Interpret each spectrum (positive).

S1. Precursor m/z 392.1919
113.0598	100 [C6H9O2+]
201.0759	17 [C9H13O5+]
113.0235	11 [C5H5O3+]
157.0498	11 [C7H9O4+]
357.1552	10 [C17H25O8+]
111.0441	9 [C6H7O2+]
120.0809	4
85.0285	4
149.0239	3
Interpretation: Ion C17H30NO9+, likely [M+NH4]+ of C17H26O9; structure open. Confidence 0.98. Elutes at 3.1 min.

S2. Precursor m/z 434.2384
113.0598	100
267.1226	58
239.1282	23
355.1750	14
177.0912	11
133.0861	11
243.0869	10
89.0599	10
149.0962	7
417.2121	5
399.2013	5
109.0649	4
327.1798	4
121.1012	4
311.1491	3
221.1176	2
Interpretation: Not annotated. Elutes at 3.2 min.

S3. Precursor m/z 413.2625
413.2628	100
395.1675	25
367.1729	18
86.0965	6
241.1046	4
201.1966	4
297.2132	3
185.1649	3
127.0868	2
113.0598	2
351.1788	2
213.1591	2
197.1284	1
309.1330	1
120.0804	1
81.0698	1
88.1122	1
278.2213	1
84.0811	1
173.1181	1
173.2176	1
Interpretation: No annotation. Elutes at 3.2 min.

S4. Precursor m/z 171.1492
171.1494	100 [precursor]
89.0711	68 [C3H9N2O+]
88.9528	39
106.9633	12
100.1123	12 [C6H14N+]
83.0858	9 [C6H11+]
126.0553	8
124.9741	6
86.0603	4 [C4H8NO+]
147.9692	4
147.9895	4
126.0912	2
98.0602	2
130.0657	2
129.1023	2
84.0447	2
143.1182	2
86.0965	1
Interpretation: Ion C9H19N2O+, likely [M+H]+ of C9H18N2O; structure open. Confidence 0.95. Elutes at 3.3 min.
Possible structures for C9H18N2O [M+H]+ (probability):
- 2-amino-N-cyclohexylpropanamide, CC(N)C(=O)NC1CCCCC1 (0.14)
- 1-Cyclohexyl-3-ethylurea, CCNC(=O)NC1CCCCC1 (0.06)
- something else (0.80)

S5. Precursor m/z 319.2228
168.1385	100 [C10H18NO+]
257.1863	61 [C13H25N2O3+]
113.0597	40 [C6H9O2+]
273.1815	33 [C13H25N2O4+]
113.0421	18
185.1656	16 [C10H21N2O+]
98.0965	15 [C6H12N+]
211.1445	13
229.1542	13 [C11H21N2O3+]
206.1179	12 [C12H16NO2+]
131.0494	11 [C9H7O+]
126.0914	10 [C7H12NO+]
102.0553	9 [C4H8NO2+]
126.1280	5 [C8H16N+]
183.1500	5 [C10H19N2O+]
112.1121	5 [C7H14N+]
112.0759	5 [C6H10NO+]
136.0758	4 [C8H10NO+]
255.1695	4
216.1376	4
120.0809	4
229.1909	3
Interpretation: Ion C15H31N2O5+, likely [M+H]+ of C15H30N2O5; structure open. Likely class: Carboxylic acids and derivatives. Confidence 0.92. Elutes at 3.3 min.

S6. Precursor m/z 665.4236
169.1337	100 [C9H17N2O+]
197.1284	52 [C10H17N2O2+]
328.2231	49 [C16H30N3O4+]
86.0967	31 [C5H12N+]
231.1711	4 [C11H23N2O3+]
338.2086	3
120.0809	3
435.2552	2
Interpretation: Ion formula C33H57N6O8+; adduct and structure open. Likely class: Polypeptides. Confidence 1.00. Elutes at 3.4 min.

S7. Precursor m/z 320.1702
113.0599	100 [C6H9O2+]
186.0764	25 [C8H12NO4+]
203.1181	14
135.0806	13 [C9H11O+]
129.0545	10 [C6H9O3+]
87.0442	10 [C4H7O2+]
165.1028	10
207.1498	3
153.0912	3
303.1427	3
86.0971	3
110.0968	2
255.3131	2
106.1249	2
231.1132	2
302.1786	2
Interpretation: Ion formula C14H26NO7+; adduct and structure open. Confidence 1.00. Elutes at 3.4 min.

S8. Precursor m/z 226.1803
226.1803	100 [precursor]
180.1748	60 [C12H22N+]
163.1482	24 [C12H19+]
81.0700	20 [C6H9+]
95.0857	17 [C7H11+]
162.0078	17
83.0857	16 [C6H11+]
121.1013	14 [C9H13+]
107.0857	12 [C8H11+]
97.1013	12 [C7H13+]
208.1701	12 [C13H22NO+]
181.1581	9 [C12H21O+]
84.9598	9
93.0700	9 [C7H9+]
111.0808	8 [C7H11O+]
198.1855	7
173.1325	7 [C13H17+]
124.1119	7 [C8H14N+]
138.1277	6 [C9H16N+]
131.0853	6 [C10H11+]
123.1166	5 [C9H15+]
100.0757	5 [C5H10NO+]
Interpretation: Level 3: related to the [M+H-H2O]+ ion of Brassylic acid, O=C(O)CCCCCCCCCCCC(=O)O, with +HN -O (-0.9840 Da). (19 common, 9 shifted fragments) Ion formula C13H24NO2+. The link is tentative. Elutes at 3.4 min.

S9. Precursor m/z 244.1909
226.1805	100 [C13H24NO2+]
180.1748	24 [C12H22N+]
226.1226	17
163.1484	12 [C12H19+]
83.0857	7 [C6H11+]
107.0855	6 [C8H11+]
81.0701	6 [C6H9+]
181.1586	6 [C12H21O+]
95.0859	6 [C7H11+]
121.1014	6 [C9H13+]
173.1325	5 [C13H17+]
208.1697	5 [C13H22NO+]
97.1013	5 [C7H13+]
198.1282	4
198.1855	4
121.0650	4
97.0651	3
93.0701	3
131.0492	3
227.1648	3
Interpretation: Ion C13H26NO3+, likely [M+H]+ of C13H25NO3; structure open. Likely class: Fatty Acyls. Confidence 0.97. Elutes at 3.4 min.
Possible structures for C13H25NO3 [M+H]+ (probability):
- 13-amino-13-oxotridecanoic acid, NC(=O)CCCCCCCCCCCC(=O)O (in silico) (0.21)
- something else (0.79)

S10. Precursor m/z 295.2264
277.2161	100 [C18H29O2+]
151.1119	45 [C10H15O+]
81.0701	39 [C6H9+]
99.0805	39 [C6H11O+]
295.2267	38 [precursor]
97.1013	36 [C7H13+]
107.0856	35 [C8H11+]
125.0962	34 [C8H13O+]
95.0856	34 [C7H11+]
93.0700	33 [C7H9+]
109.1014	25 [C8H13+]
121.1012	25 [C9H13+]
83.0857	25 [C6H11+]
135.1169	24 [C10H15+]
79.0545	24 [C6H7+]
161.1327	23 [C12H17+]
111.0805	22 [C7H11O+]
133.1012	21 [C10H13+]
119.0856	21 [C9H11+]
189.1123	21
147.1169	20 [C11H15+]
163.1117	20 [C11H15O+]
Interpretation: Ion formula C18H31O3+; adduct and structure open. Confidence 1.00. Elutes at 3.5 min.

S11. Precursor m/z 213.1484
81.0701	100 [C6H9+]
93.0700	79 [C7H9+]
149.1327	59 [C11H17+]
107.0857	39 [C8H11+]
159.1172	35 [C12H15+]
95.0856	34 [C7H11+]
133.1013	34 [C10H13+]
135.1169	31 [C10H15+]
83.0858	29 [C6H11+]
79.0545	29 [C6H7+]
121.1014	26 [C9H13+]
91.0544	24 [C7H7+]
117.0699	18 [C9H9+]
131.0858	17 [C10H11+]
97.0649	16 [C6H9O+]
177.1277	16 [C12H17O+]
96.0446	16
195.1385	15 [C12H19O2+]
88.0758	13
111.0804	12 [C7H11O+]
123.1168	8 [C9H15+]
105.0697	6 [C8H9+]
Interpretation: Ion formula C12H21O3+; adduct and structure open. Confidence 1.00. Elutes at 3.5 min.

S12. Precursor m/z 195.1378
81.0701	100 [C6H9+]
93.0700	72 [C7H9+]
135.1169	56 [C10H15+]
107.0856	41 [C8H11+]
133.1013	40 [C10H13+]
149.1327	36 [C11H17+]
91.0543	35 [C7H7+]
95.0856	35 [C7H11+]
159.1170	33 [C12H15+]
79.0545	32 [C6H7+]
135.0806	27 [C9H11O+]
167.1068	25 [C10H15O2+]
131.0854	23 [C10H11+]
177.1276	23 [C12H17O+]
195.1367	22 [precursor]
117.0699	22 [C9H9+]
121.1013	21 [C9H13+]
149.0963	21 [C10H13O+]
83.0857	17 [C6H11+]
97.0649	17 [C6H9O+]
167.0702	16
105.0700	12 [C8H9+]
Interpretation: Ion formula C12H19O2+; adduct and structure open. Confidence 1.00. Elutes at 3.5 min.

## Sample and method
Source: Homo sapiens
Acquired on: Q Exactive
Preparation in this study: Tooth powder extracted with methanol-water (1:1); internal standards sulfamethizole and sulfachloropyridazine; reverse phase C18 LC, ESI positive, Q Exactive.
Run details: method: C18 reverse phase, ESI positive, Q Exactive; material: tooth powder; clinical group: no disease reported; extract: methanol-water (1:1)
Data set: phase2 1000 teeth
MassIVE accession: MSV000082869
